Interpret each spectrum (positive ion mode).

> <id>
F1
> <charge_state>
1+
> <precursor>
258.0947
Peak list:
70.0651   0.04 = C4H8N+
84.0442   0.03 = C4H6NO+
84.0809   0.08 = C5H10N+
104.1069   0.14 = C5H14NO+
114.0664   0.06
167.1181   0.06
212.1048   0.05
213.1224   0.03
240.0962   0.03
258.0936   1.00 = C9H17NNaO6+ precursor
-> Ion formula C9H17NNaO6+; adduct and structure open. Another ion of the same compound would help confirm this. Estimated probability 0.93. Retention 0.3 min.

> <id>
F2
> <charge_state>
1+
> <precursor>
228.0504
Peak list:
74.0239   0.17 = C2H4NO2+
84.0445   0.32 = C4H6NO+
84.0809   0.61
111.0441   0.18 = C6H7O2+
138.0550   0.30 = C7H8NO2+ (loss of C2H2O4)
139.0390   1.00 = C7H7O3+ (loss of C2H3NO3)
154.0499   0.57 = C7H8NO3+ (loss of C2H2O3)
182.0449   0.42 = C8H8NO4+ (loss of CH2O2)
200.0553   0.25 = C8H10NO5+ (loss of CO)
228.0505   0.74 = C9H10NO6+ precursor
-> Ion formula C9H10NO6+; adduct and structure open. Likely class: Carboxylic acids and derivatives. Estimated probability 0.99. Retention 0.5 min.

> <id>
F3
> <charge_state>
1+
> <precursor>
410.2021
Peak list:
84.0810   0.06 = C5H10N+
87.0442   0.44 = C4H7O2+
110.0715   0.06
192.1012   0.05 = C11H14NO2+
210.1126   0.33 = C11H16NO3+
228.1231   0.35 = C11H18NO4+
246.1336   1.00 = C11H20NO5+
247.1364   0.05
392.1935   0.22
410.2017   0.13 = C17H32NO10+ precursor
-> Ion formula C17H32NO10+; adduct and structure open. Estimated probability 0.93. Retention 0.4 min.

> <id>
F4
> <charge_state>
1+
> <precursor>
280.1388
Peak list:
84.0809   0.13 = C5H10N+
100.0757   0.08 = C5H10NO+
101.0598   0.10
112.0757   0.13 = C6H10NO+
130.0863   0.17 = C6H12NO2+
142.0858   0.06 = C7H12NO2+
196.0967   0.17 = C10H14NO3+ (loss of CH8O4)
244.1177   0.21 = C11H18NO5+ (loss of 2 H2O)
262.1283   1.00 = C11H20NO6+ (loss of H2O)
280.1383   0.20 = C11H22NO7+ precursor
-> Level 3: related to the [M+H]+ ion of a known compound, CC(CO)NC(C=O)C(O)C(O)C(O)CO, with +C2H2O (+42.0106 Da). (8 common, 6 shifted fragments) Formula C11H21NO7, [M+H]+. The scaffold is a hypothesis. Retention 0.3 min.

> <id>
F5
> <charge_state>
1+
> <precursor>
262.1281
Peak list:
84.0809   0.30 = C5H10N+
97.0285   0.12 = C5H5O2+
100.0756   0.17 = C5H10NO+
101.0597   0.17 = C5H9O2+
112.0756   0.28 = C6H10NO+
130.0863   0.26 = C6H12NO2+
182.0924   0.12
196.0966   0.22 = C10H14NO3+ (loss of CH6O3)
244.1177   0.30 = C11H18NO5+ (loss of H2O)
262.1281   1.00 = C11H20NO6+ precursor
-> Ion formula C11H20NO6+; adduct and structure open. Estimated probability 0.99. Retention 0.3 min.

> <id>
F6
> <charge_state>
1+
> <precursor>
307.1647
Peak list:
58.0655   0.02 = C3H8N+
84.0807   0.09 = C5H10N+
98.0962   0.03 = C6H12N+
122.0708   0.02
146.0590   0.02
208.9008   0.01
247.0694   0.03
257.8445   0.01
261.1596   0.21 = C15H21N2O2+ (loss of CH2O2)
307.1641   1.00 = C16H23N2O4+ precursor
-> C16H23N2O4+; most likely C16H22N2O4 as [M+H]+. No structure assigned. Estimated probability 0.72. Retention 0.6 min.
Possible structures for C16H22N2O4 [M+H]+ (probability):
Metacytofilin, CNC1(CC(C)C)OC(=O)C(O)(Cc2ccccc2)NC1=O (0.19)
not listed (0.81)

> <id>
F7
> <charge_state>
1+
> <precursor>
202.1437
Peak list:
70.0655   0.20 = C4H8N+
100.0758   0.21 = C5H10NO+
101.0599   0.17 = C5H9O2+
114.0663   0.17
128.0704   0.19 = C6H10NO2+ (loss of C4H10O)
156.0657   0.23
156.1384   1.00 = C9H18NO+ (loss of CH2O2)
170.1176   0.21 = C9H16NO2+ (loss of CH4O)
184.1332   0.18 = C10H18NO2+ (loss of H2O)
202.1438   0.85 = C10H20NO3+ precursor
-> C10H20NO3+; most likely C10H19NO3 as [M+H]+. No structure assigned. Estimated probability 0.93. Retention 0.5 min.
Possible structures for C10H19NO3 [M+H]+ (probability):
CC(=O)CC(C)NC(C(=O)O)C(C)C (0.24)
CCC(C)C(NC(C)C(C)=O)C(=O)O (in silico) (0.05)
not listed (0.71)

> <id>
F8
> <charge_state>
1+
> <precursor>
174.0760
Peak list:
55.0547   0.05 = C4H7+
60.0561   0.05
70.0654   0.09 = C4H8N+
74.0603   0.05 = C3H8NO+
82.0652   0.17 = C5H8N+ (loss of C2H4O4)
101.0597   0.05 = C5H9O2+ (loss of C2H3NO2)
114.0549   0.08 = C5H8NO2+ (loss of C2H4O2)
128.0705   1.00 = C6H10NO2+ (loss of CH2O2)
156.1020   0.12
174.0760   0.21 = C7H12NO4+ precursor
-> C7H12NO4+; most likely C7H11NO4 as [M+H]+. No structure assigned. Likely class: Carboxylic acids and derivatives. Estimated probability 0.95. Retention 0.3 min.
Possible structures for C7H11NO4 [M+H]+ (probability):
2,6-Piperidinedicarboxylic acid, O=C(O)C1CCCC(C(=O)O)N1 (0.14)
not listed (0.86)

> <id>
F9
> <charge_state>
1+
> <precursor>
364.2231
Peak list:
84.0812   0.09 = C5H10N+
121.1011   0.13 = C9H13+
122.0967   0.07 = C8H12N+
167.1070   0.59 = C10H15O2+
181.0499   0.08 = C9H9O4+
226.2423   0.08
251.0305   0.08
318.1454   0.10
318.2181   0.14 = C18H28N3O2+ (loss of CH2O2)
364.2238   1.00 = C19H30N3O4+ precursor
-> Best ion formula, uncertain: C19H30N3O4+. Estimated probability 0.63. Retention 0.6 min.

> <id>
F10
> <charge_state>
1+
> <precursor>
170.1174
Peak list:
70.0654   0.03 = C4H8N+
82.0653   0.03 = C5H8N+ (loss of C4H8O2)
84.0445   0.03 = C4H6NO+ (loss of C5H10O)
100.0757   0.11 = C5H10NO+ (loss of C4H6O)
124.1121   0.04 = C8H14N+ (loss of CH2O2)
126.0913   0.04 = C7H12NO+ (loss of C2H4O)
142.0499   0.04
152.0706   0.10
152.1069   0.10 = C9H14NO+ (loss of H2O)
170.1175   1.00 = C9H16NO2+ precursor
-> Ion formula C9H16NO2+; adduct and structure open. Estimated probability 0.99. Retention 0.4 min.

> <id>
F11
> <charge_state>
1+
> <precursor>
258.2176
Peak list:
70.0655   0.06 = C4H8N+
84.0809   0.07 = C5H10N+
100.0757   0.78 = C5H10NO+
114.0913   0.08 = C6H12NO+
128.1070   0.68 = C7H14NO+
142.1226   0.10 = C8H16NO+
241.1910   0.06 = C13H25N2O2+ (loss of NH3)
258.2176   1.00 = C13H28N3O2+ precursor
-> C13H28N3O2+; most likely C13H27N3O2 as [M+H]+. No structure assigned. Estimated probability 0.86. Retention 0.5 min.
Possible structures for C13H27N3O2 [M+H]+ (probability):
CCCC(=O)NCCCCNCCCNC(C)=O (in silico) (0.12)
CCCC(=O)NCCCNCCCCNC(C)=O (in silico) (0.07)
not listed (0.81)

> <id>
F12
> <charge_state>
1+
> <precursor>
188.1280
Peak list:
55.0547   0.22 = C4H7+
72.0810   0.28 = C4H10N+
88.0757   0.55 = C4H10NO+
100.0756   0.47 = C5H10NO+ (loss of C4H8O2)
101.0597   0.56 = C5H9O2+ (loss of C4H9NO)
152.1069   0.34 = C9H14NO+ (loss of 2 H2O)
170.1175   0.82 = C9H16NO2+ (loss of H2O)
171.1491   0.16
184.0125   0.20
188.1280   1.00 = C9H18NO3+ precursor
-> C9H18NO3+; most likely C9H17NO3 as [M+H]+. No structure assigned. Estimated probability 0.83. Retention 0.3 min.

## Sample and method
Species: Mus musculus
Acquired on: Q Exactive
Preparation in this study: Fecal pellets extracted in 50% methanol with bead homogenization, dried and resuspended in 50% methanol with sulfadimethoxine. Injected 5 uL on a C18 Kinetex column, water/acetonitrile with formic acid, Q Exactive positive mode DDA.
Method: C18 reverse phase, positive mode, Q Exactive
Strain: C57BL/6N
Latitude and longitude as deposited: 40.10 N, 107.25 W
Social defeat: SD
Treatment: vehicle (borate-buffered saline)
Material: feces
Time: day -1
Setting: normal light:dark cycle
Title: ONR Primary - Stool
